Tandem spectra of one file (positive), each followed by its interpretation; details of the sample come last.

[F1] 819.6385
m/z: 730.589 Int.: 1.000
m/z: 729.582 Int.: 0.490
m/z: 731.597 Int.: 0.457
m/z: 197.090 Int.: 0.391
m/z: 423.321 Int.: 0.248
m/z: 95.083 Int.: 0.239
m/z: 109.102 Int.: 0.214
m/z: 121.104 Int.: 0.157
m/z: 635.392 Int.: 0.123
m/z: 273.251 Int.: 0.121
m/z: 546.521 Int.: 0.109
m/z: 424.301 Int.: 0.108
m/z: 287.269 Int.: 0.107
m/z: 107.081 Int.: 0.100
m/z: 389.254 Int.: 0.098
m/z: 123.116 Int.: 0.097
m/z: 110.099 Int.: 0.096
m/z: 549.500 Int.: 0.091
No confident match or formula. It comes off at 1554 s.

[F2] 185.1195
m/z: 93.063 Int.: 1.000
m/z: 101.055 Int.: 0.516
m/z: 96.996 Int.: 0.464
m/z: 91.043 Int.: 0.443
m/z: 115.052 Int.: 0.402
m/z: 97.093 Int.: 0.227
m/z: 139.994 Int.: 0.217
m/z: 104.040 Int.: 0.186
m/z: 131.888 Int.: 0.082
Unassigned. It comes off at 1612 s.

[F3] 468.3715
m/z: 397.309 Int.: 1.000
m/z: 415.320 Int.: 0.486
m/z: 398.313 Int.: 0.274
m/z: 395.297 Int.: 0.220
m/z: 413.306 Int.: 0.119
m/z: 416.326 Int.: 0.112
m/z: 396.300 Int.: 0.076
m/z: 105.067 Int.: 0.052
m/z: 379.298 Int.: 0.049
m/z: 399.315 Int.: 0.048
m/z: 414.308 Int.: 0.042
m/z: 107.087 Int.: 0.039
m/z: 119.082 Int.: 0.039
Formula C27H46O5, ion [M+NH4]+. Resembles trihydroxycholestanoic acid (CC(CCCC(C)C1CCC2C3C(O)CC4CC(O)CCC4(C)C3CC(O)C12C)C(=O)O) but not peak for peak; possibly an isomer. Compound class: Steroids and steroid derivatives. It comes off at 1252 s.

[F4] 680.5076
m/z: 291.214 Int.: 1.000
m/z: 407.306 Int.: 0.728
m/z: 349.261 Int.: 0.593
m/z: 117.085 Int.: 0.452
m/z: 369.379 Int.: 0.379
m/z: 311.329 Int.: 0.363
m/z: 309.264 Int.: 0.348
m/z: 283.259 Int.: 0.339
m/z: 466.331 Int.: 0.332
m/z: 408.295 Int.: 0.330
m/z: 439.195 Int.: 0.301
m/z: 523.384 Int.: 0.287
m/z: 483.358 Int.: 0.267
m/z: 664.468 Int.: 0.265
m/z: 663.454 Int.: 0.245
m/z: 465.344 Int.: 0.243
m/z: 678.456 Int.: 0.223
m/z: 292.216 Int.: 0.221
No annotation. It comes off at 1894 s.

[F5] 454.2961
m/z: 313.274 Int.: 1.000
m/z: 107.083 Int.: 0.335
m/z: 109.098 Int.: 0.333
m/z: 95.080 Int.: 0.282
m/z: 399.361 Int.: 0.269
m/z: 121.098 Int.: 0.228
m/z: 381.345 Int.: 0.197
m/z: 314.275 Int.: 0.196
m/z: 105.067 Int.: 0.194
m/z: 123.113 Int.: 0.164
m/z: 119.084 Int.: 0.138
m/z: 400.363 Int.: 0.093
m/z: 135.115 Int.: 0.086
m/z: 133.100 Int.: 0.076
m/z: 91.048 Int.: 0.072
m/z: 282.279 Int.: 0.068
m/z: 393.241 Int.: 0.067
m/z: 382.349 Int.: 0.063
Fragments are those of a lysophosphatidylethanolamine. Mass fits LPE 16:0, C21H44NO7P, as [M+H]+. It comes off at 1329 s.

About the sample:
The study covers: Salinispora, Pseudomonas stutzeri, Pseudomonas plecoglossicida, Bacillus velezensis
Acquired on: micrOTOF-Q II
Preparation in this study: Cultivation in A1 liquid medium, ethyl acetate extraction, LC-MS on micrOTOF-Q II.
Sample metadata: material: culture extract; medium: A1 liquid medium; extract: ethyl acetate
Study: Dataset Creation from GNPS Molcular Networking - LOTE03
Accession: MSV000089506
